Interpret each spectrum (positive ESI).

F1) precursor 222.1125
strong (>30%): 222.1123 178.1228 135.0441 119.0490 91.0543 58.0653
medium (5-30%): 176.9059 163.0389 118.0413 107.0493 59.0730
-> Ion formula C12H16NO3+; adduct and structure open. It comes off at 211 s.
Fragment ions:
- m/z 58.0653 C3H8N+
- m/z 91.0543 C7H7+
- m/z 107.0493 C7H7O+
- m/z 118.0413 C8H6O+•
- m/z 119.0490 C8H7O+
- m/z 135.0441 C8H7O2+ loss of C4H9NO
- m/z 163.0389 C9H7O3+ loss of C3H9N
- m/z 178.1228 C11H16NO+ loss of CO2
- m/z 222.1123 precursor

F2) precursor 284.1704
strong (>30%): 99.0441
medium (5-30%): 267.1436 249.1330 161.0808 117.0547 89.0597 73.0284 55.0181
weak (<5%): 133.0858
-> Ion formula C11H26NO7+; adduct and structure open. It comes off at 212 s.
Fragment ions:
- m/z 55.0181 C3H3O+
- m/z 73.0284 C3H5O2+
- m/z 89.0597 C4H9O2+
- m/z 99.0441 C5H7O2+
- m/z 117.0547 C5H9O3+
- m/z 249.1330 C11H21O6+ loss of H2O + NH3
- m/z 267.1436 C11H23O7+ loss of NH3

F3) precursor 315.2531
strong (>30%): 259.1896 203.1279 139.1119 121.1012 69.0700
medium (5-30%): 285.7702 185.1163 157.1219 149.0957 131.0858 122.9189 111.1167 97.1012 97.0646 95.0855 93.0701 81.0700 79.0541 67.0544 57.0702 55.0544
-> [M+H]+, C18H34O4, C(CCCCCC(=O)OCCCC)CCC(=O)OCCCC, Dibutyl sebacate [level 2]. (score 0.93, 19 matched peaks). It comes off at 213 s.
Fragment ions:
- m/z 55.0544 C4H7+
- m/z 57.0702 C4H9+ (*CCCC)
- m/z 67.0544 C5H7+
- m/z 69.0700 C5H9+
- m/z 79.0541 C6H7+
- m/z 81.0700 C6H9+
- m/z 93.0701 C7H9+
- m/z 95.0855 C7H11+
- m/z 97.0646 C6H9O+
- m/z 97.1012 C7H13+
- m/z 111.1167 C8H15+
- m/z 121.1012 C9H13+
- m/z 131.0858 C10H11+
- m/z 139.1119 C9H15O+
- m/z 149.0957 C10H13O+
- m/z 157.1219 C9H17O2+ (*CCCCC(=O)OCCCC)
- m/z 185.1163 C10H17O3+
- m/z 203.1279 C10H19O4+
- m/z 259.1896 C14H27O4+ (*OC(=O)CCCCCCCCC(=O)OCCCC)

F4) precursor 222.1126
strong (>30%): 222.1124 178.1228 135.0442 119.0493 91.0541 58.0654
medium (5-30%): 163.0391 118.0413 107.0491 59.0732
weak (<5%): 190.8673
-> Ion formula C12H16NO3+; adduct and structure open. It comes off at 215 s.
Fragment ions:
- m/z 58.0654 C3H8N+
- m/z 91.0541 C7H7+
- m/z 107.0491 C7H7O+
- m/z 118.0413 C8H6O+•
- m/z 119.0493 C8H7O+
- m/z 135.0442 C8H7O2+ loss of C4H9NO
- m/z 163.0391 C9H7O3+ loss of C3H9N
- m/z 178.1228 C11H16NO+ loss of CO2
- m/z 222.1124 precursor

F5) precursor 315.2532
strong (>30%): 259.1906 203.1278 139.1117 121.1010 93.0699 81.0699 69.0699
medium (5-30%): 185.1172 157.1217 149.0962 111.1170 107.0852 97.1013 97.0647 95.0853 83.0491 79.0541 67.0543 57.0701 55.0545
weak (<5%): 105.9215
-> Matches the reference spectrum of Dibutyl sebacate. Formula C18H34O4, ion [M+H]+, structure CCCCOC(=O)CCCCCCCCC(=O)OCCCC. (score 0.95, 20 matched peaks). It comes off at 216 s.
Fragment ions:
- m/z 55.0545 C4H7+
- m/z 57.0701 C4H9+ (*CCCC)
- m/z 67.0543 C5H7+
- m/z 69.0699 C5H9+
- m/z 79.0541 C6H7+
- m/z 81.0699 C6H9+
- m/z 83.0491 C5H7O+
- m/z 93.0699 C7H9+
- m/z 95.0853 C7H11+
- m/z 97.0647 C6H9O+
- m/z 97.1013 C7H13+
- m/z 107.0852 C8H11+
- m/z 111.1170 C8H15+
- m/z 121.1010 C9H13+
- m/z 139.1117 C9H15O+
- m/z 149.0962 C10H13O+
- m/z 157.1217 C9H17O2+ (*CCCCC(=O)OCCCC)
- m/z 185.1172 C10H17O3+
- m/z 203.1278 C10H19O4+
- m/z 259.1906 C14H27O4+ (*OC(=O)CCCCCCCCC(=O)OCCCC)

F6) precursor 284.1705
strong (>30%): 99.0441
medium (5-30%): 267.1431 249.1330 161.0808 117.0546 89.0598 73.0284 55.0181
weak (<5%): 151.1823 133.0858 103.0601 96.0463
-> Likely formula C11H22O7 ([M+NH4]+, ion C11H26NO7+). It comes off at 216 s.
Fragment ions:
- m/z 55.0181 C3H3O+
- m/z 73.0284 C3H5O2+
- m/z 89.0598 C4H9O2+
- m/z 99.0441 C5H7O2+
- m/z 117.0546 C5H9O3+
- m/z 249.1330 C11H21O6+ loss of H2O + NH3
- m/z 267.1431 C11H23O7+ loss of NH3
Chance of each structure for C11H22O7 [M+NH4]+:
- O=C(O)CCOCCOCCOCCOCCO (in silico): 0.10
- O=C(CCOCCOCCOCCO)OCCO (in silico): 0.05
- not listed: 0.85

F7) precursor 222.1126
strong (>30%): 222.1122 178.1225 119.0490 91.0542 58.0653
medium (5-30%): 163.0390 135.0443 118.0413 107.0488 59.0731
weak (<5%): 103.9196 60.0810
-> Ion formula C12H16NO3+; adduct and structure open. It comes off at 219 s.
Fragment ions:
- m/z 58.0653 C3H8N+
- m/z 60.0810 C3H10N+
- m/z 91.0542 C7H7+
- m/z 107.0488 C7H7O+
- m/z 118.0413 C8H6O+•
- m/z 119.0490 C8H7O+
- m/z 135.0443 C8H7O2+ loss of C4H9NO
- m/z 163.0390 C9H7O3+ loss of C3H9N
- m/z 178.1225 C11H16NO+ loss of CO2
- m/z 222.1122 precursor

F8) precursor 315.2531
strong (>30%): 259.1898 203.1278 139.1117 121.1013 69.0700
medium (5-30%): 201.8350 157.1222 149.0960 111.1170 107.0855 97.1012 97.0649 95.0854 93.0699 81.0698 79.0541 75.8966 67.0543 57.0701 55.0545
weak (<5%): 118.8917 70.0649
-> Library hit: Dibutyl sebacate; C18H34O4; [M+H]+; CCCCOC(=O)CCCCCCCCC(=O)OCCCC. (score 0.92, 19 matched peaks). It comes off at 220 s.
Fragment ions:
- m/z 55.0545 C4H7+
- m/z 57.0701 C4H9+ (*CCCC)
- m/z 67.0543 C5H7+
- m/z 69.0700 C5H9+
- m/z 79.0541 C6H7+
- m/z 81.0698 C6H9+
- m/z 93.0699 C7H9+
- m/z 95.0854 C7H11+
- m/z 97.0649 C6H9O+
- m/z 97.1012 C7H13+
- m/z 107.0855 C8H11+
- m/z 111.1170 C8H15+
- m/z 121.1013 C9H13+
- m/z 139.1117 C9H15O+
- m/z 149.0960 C10H13O+
- m/z 157.1222 C9H17O2+ (*CCCCC(=O)OCCCC)
- m/z 203.1278 C10H19O4+
- m/z 259.1898 C14H27O4+ (*OC(=O)CCCCCCCCC(=O)OCCCC)

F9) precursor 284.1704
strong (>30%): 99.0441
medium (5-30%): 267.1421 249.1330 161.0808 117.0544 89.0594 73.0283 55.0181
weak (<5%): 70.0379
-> Ion formula C11H26NO7+; adduct and structure open. It comes off at 220 s.
Fragment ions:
- m/z 55.0181 C3H3O+
- m/z 73.0283 C3H5O2+
- m/z 89.0594 C4H9O2+
- m/z 99.0441 C5H7O2+
- m/z 117.0544 C5H9O3+
- m/z 249.1330 C11H21O6+ loss of H2O + NH3

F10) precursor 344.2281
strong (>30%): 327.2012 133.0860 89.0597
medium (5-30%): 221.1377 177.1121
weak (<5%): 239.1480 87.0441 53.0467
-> [M+NH4]+ of C14H30O8: heptaethylene glycol, OCCOCCOCCOCCOCCOCCOCCO. Likely class: Organooxygen compounds. It comes off at 223 s.
Fragment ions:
- m/z 87.0441 C4H7O2+
- m/z 89.0597 C4H9O2+ (*CCOCCO)
- m/z 133.0860 C6H13O3+ (*CCOCCOCCO)
- m/z 177.1121 C8H17O4+ (*CCOCCOCCOCCO)
- m/z 239.1480 C10H23O6+ (*OCCOCCOCCOCCOCCO)
- m/z 327.2012 C14H31O8+ loss of NH3
Chance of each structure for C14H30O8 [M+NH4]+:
- heptaethylene glycol, OCCOCCOCCOCCOCCOCCOCCO: 0.96
- not listed: 0.04

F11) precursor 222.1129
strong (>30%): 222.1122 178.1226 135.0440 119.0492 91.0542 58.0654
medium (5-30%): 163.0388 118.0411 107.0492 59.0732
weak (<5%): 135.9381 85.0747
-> Ion formula C12H16NO3+; adduct and structure open. It comes off at 223 s.
Fragment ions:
- m/z 58.0654 C3H8N+
- m/z 91.0542 C7H7+
- m/z 107.0492 C7H7O+
- m/z 118.0411 C8H6O+•
- m/z 119.0492 C8H7O+
- m/z 135.0440 C8H7O2+ loss of C4H9NO
- m/z 163.0388 C9H7O3+ loss of C3H9N
- m/z 178.1226 C11H16NO+ loss of CO2
- m/z 222.1122 precursor

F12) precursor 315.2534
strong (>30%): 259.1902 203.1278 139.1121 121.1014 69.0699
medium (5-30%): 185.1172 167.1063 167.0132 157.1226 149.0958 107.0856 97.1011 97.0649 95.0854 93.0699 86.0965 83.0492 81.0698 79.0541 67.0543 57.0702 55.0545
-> Level 2: Dibutyl sebacate | C18H34O4 | [M+H]+ | CCCCOC(=O)CCCCCCCCC(=O)OCCCC. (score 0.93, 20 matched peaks). It comes off at 223 s.
Fragment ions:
- m/z 55.0545 C4H7+
- m/z 57.0702 C4H9+ (*CCCC)
- m/z 67.0543 C5H7+
- m/z 69.0699 C5H9+
- m/z 79.0541 C6H7+
- m/z 81.0698 C6H9+
- m/z 83.0492 C5H7O+
- m/z 93.0699 C7H9+
- m/z 95.0854 C7H11+
- m/z 97.0649 C6H9O+
- m/z 97.1011 C7H13+
- m/z 107.0856 C8H11+
- m/z 121.1014 C9H13+
- m/z 139.1121 C9H15O+
- m/z 149.0958 C10H13O+
- m/z 157.1226 C9H17O2+ (*CCCCC(=O)OCCCC)
- m/z 167.1063 C10H15O2+
- m/z 185.1172 C10H17O3+
- m/z 203.1278 C10H19O4+
- m/z 259.1902 C14H27O4+ (*OC(=O)CCCCCCCCC(=O)OCCCC)

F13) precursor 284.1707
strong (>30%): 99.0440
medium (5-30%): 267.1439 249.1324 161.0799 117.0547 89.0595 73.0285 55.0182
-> Ion formula C11H26NO7+; adduct and structure open. It comes off at 223 s.
Fragment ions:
- m/z 55.0182 C3H3O+
- m/z 73.0285 C3H5O2+
- m/z 89.0595 C4H9O2+
- m/z 99.0440 C5H7O2+
- m/z 117.0547 C5H9O3+
- m/z 249.1324 C11H21O6+ loss of H2O + NH3
- m/z 267.1439 C11H23O7+ loss of NH3

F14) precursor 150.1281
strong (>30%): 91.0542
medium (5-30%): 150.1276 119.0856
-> Ion formula C10H16N+; adduct and structure open. Likely class: Benzene and substituted derivatives. It comes off at 224 s.
Fragment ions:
- m/z 91.0542 C7H7+ loss of C3H9N
- m/z 119.0856 C9H11+ loss of CH5N
- m/z 150.1276 precursor

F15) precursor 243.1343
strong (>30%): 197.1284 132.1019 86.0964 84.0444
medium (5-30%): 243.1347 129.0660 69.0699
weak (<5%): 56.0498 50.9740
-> Likely formula C11H18N2O4 ([M+H]+, ion C11H19N2O4+). It comes off at 225 s.
Fragment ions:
- m/z 69.0699 C5H9+
- m/z 84.0444 C4H6NO+
- m/z 86.0964 C5H12N+
- m/z 129.0660 C5H9N2O2+
- m/z 132.1019 C6H14NO2+
- m/z 197.1284 C10H17N2O2+ loss of CH2O2
- m/z 243.1347 precursor
Chance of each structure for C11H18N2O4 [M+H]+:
- 3-(5-butan-2-yl-3,6-dioxopiperazin-2-yl)propanoic acid, CCC(C)C1NC(=O)C(CCC(=O)O)NC1=O: 0.04
- PyroglutamylIsoleucine, CCC(C)C(NC(=O)C1CCC(=O)N1)C(=O)O: 0.04
- Pyroglutamylleucine, CC(C)CC(NC(=O)C1CCC(=O)N1)C(=O)O: 0.04
- not listed: 0.88

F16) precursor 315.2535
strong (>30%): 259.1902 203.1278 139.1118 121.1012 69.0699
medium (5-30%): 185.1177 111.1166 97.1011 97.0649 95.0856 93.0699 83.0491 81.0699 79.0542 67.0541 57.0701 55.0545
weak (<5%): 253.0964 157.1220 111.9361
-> [M+H]+ of Dibutyl sebacate (C18H34O4); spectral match. CCCCOC(=O)CCCCCCCCC(=O)OCCCC. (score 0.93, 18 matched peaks). It comes off at 227 s.
Fragment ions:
- m/z 55.0545 C4H7+
- m/z 57.0701 C4H9+ (*CCCC)
- m/z 67.0541 C5H7+
- m/z 69.0699 C5H9+
- m/z 79.0542 C6H7+
- m/z 81.0699 C6H9+
- m/z 83.0491 C5H7O+
- m/z 93.0699 C7H9+
- m/z 95.0856 C7H11+
- m/z 97.0649 C6H9O+
- m/z 97.1011 C7H13+
- m/z 111.1166 C8H15+
- m/z 121.1012 C9H13+
- m/z 139.1118 C9H15O+
- m/z 157.1220 C9H17O2+ (*CCCCC(=O)OCCCC)
- m/z 185.1177 C10H17O3+
- m/z 203.1278 C10H19O4+
- m/z 259.1902 C14H27O4+ (*OC(=O)CCCCCCCCC(=O)OCCCC)

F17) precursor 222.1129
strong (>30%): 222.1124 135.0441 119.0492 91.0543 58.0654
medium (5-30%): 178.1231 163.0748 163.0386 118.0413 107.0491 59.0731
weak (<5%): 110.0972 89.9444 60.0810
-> Ion formula C12H16NO3+; adduct and structure open. It comes off at 227 s.
Fragment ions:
- m/z 58.0654 C3H8N+
- m/z 60.0810 C3H10N+
- m/z 91.0543 C7H7+
- m/z 107.0491 C7H7O+
- m/z 110.0972 C7H12N+
- m/z 118.0413 C8H6O+•
- m/z 119.0492 C8H7O+
- m/z 135.0441 C8H7O2+ loss of C4H9NO
- m/z 163.0386 C9H7O3+ loss of C3H9N
- m/z 163.0748 C10H11O2+ loss of C2H5NO
- m/z 178.1231 C11H16NO+ loss of CO2
- m/z 222.1124 precursor

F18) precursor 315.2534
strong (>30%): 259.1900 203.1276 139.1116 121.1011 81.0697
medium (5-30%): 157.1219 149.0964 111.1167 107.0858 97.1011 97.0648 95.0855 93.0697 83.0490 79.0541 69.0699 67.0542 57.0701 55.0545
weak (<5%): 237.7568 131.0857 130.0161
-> C18H34O4, seen as [M+H]+. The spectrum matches Dibutyl sebacate, CCCCOC(=O)CCCCCCCCC(=O)OCCCC (MSI level 2). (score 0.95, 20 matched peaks). It comes off at 230 s.
Fragment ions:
- m/z 55.0545 C4H7+
- m/z 57.0701 C4H9+ (*CCCC)
- m/z 67.0542 C5H7+
- m/z 69.0699 C5H9+
- m/z 79.0541 C6H7+
- m/z 81.0697 C6H9+
- m/z 83.0490 C5H7O+
- m/z 93.0697 C7H9+
- m/z 95.0855 C7H11+
- m/z 97.0648 C6H9O+
- m/z 97.1011 C7H13+
- m/z 107.0858 C8H11+
- m/z 111.1167 C8H15+
- m/z 121.1011 C9H13+
- m/z 131.0857 C10H11+
- m/z 139.1116 C9H15O+
- m/z 149.0964 C10H13O+
- m/z 157.1219 C9H17O2+ (*CCCCC(=O)OCCCC)
- m/z 203.1276 C10H19O4+
- m/z 259.1900 C14H27O4+ (*OC(=O)CCCCCCCCC(=O)OCCCC)

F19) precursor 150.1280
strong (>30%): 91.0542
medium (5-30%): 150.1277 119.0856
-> Ion formula C10H16N+; adduct and structure open. Likely class: Benzene and substituted derivatives. It comes off at 231 s.
Fragment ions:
- m/z 91.0542 C7H7+ loss of C3H9N
- m/z 119.0856 C9H11+ loss of CH5N
- m/z 150.1277 precursor

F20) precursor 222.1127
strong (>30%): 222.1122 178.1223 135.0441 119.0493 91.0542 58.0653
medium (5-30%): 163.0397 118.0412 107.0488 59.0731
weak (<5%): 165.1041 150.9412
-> Ion formula C12H16NO3+; adduct and structure open. It comes off at 231 s.
Fragment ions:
- m/z 58.0653 C3H8N+
- m/z 91.0542 C7H7+
- m/z 107.0488 C7H7O+
- m/z 118.0412 C8H6O+•
- m/z 119.0493 C8H7O+
- m/z 135.0441 C8H7O2+ loss of C4H9NO
- m/z 163.0397 C9H7O3+ loss of C3H9N
- m/z 178.1223 C11H16NO+ loss of CO2
- m/z 222.1122 precursor

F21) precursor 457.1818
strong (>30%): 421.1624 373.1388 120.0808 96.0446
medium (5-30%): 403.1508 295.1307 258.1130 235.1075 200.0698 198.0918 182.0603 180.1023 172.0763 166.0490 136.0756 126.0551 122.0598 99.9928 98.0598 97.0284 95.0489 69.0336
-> Likely formula C20H28N2O10 ([M+H]+, ion C20H29N2O10+). It comes off at 231 s.
Fragment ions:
- m/z 69.0336 C4H5O+
- m/z 95.0489 C6H7O+
- m/z 96.0446 C5H6NO+
- m/z 97.0284 C5H5O2+
- m/z 98.0598 C5H8NO+
- m/z 120.0808 C8H10N+
- m/z 122.0598 C7H8NO+
- m/z 126.0551 C6H8NO2+
- m/z 136.0756 C8H10NO+
- m/z 166.0490 C8H8NO3+
- m/z 172.0763 C11H10NO+
- m/z 180.1023 C10H14NO2+
- m/z 182.0603 C12H8NO+
- m/z 198.0918 C13H12NO+
- m/z 200.0698 C12H10NO2+
- m/z 235.1075 C12H15N2O3+
- m/z 258.1130 C15H16NO3+
- m/z 373.1388 C19H21N2O6+ loss of CH8O4
- m/z 403.1508 C20H23N2O7+ loss of 3 H2O
Chance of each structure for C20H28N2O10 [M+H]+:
- COC(=O)C(Cc1ccccc1)NC(=O)C(CC(=O)O)NCC(=O)C(O)C(O)C(O)CO (in silico): 0.18
- COC(=O)C(Cc1ccccc1)NC(=O)C(N)CC(=O)OC(C=O)C(O)C(O)C(O)CO: 0.03
- not listed: 0.79

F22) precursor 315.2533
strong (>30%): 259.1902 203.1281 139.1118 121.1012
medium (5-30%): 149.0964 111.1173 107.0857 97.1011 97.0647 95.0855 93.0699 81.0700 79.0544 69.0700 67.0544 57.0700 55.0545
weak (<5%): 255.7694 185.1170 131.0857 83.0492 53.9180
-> C18H34O4, seen as [M+H]+. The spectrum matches Dibutyl sebacate, C(CCCCCCCC(=O)OCCCC)C(=O)OCCCC (MSI level 2). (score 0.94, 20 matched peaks). It comes off at 234 s.
Fragment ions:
- m/z 55.0545 C4H7+
- m/z 57.0700 C4H9+ (*CCCC)
- m/z 67.0544 C5H7+
- m/z 69.0700 C5H9+
- m/z 79.0544 C6H7+
- m/z 81.0700 C6H9+
- m/z 83.0492 C5H7O+
- m/z 93.0699 C7H9+
- m/z 95.0855 C7H11+
- m/z 97.0647 C6H9O+
- m/z 97.1011 C7H13+
- m/z 107.0857 C8H11+
- m/z 111.1173 C8H15+
- m/z 121.1012 C9H13+
- m/z 131.0857 C10H11+
- m/z 139.1118 C9H15O+
- m/z 149.0964 C10H13O+
- m/z 185.1170 C10H17O3+
- m/z 203.1281 C10H19O4+
- m/z 259.1902 C14H27O4+ (*OC(=O)CCCCCCCCC(=O)OCCCC)

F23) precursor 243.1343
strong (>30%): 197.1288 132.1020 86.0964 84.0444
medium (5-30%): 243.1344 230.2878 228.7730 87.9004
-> Ion formula C11H19N2O4+; adduct and structure open. Likely class: Carboxylic acids and derivatives. It comes off at 234 s.
Fragment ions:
- m/z 84.0444 C4H6NO+
- m/z 86.0964 C5H12N+
- m/z 132.1020 C6H14NO2+
- m/z 197.1288 C10H17N2O2+ loss of CH2O2
- m/z 243.1344 precursor

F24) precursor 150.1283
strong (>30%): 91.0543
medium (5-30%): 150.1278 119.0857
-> Ion formula C10H16N+; adduct and structure open. It comes off at 234 s.
Fragment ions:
- m/z 91.0543 C7H7+ loss of C3H9N
- m/z 119.0857 C9H11+ loss of CH5N
- m/z 150.1278 precursor

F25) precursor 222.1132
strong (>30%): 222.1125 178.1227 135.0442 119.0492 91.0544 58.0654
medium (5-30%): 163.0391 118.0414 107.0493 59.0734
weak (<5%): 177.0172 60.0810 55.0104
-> Ion formula C12H16NO3+; adduct and structure open. It comes off at 234 s.
Fragment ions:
- m/z 58.0654 C3H8N+
- m/z 60.0810 C3H10N+
- m/z 91.0544 C7H7+
- m/z 107.0493 C7H7O+
- m/z 118.0414 C8H6O+•
- m/z 119.0492 C8H7O+
- m/z 135.0442 C8H7O2+ loss of C4H9NO
- m/z 163.0391 C9H7O3+ loss of C3H9N
- m/z 178.1227 C11H16NO+ loss of CO2
- m/z 222.1125 precursor

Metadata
Species: Homo sapiens
Instrument: Q Exactive
Clinical group: cystic fibrosis
Treatment: after Trikafta
Study: Metabolome Dynamics after Trikafta Administration in Cystic Fibrosis
Tags: Cystic fibrosis, TRIKAFTA
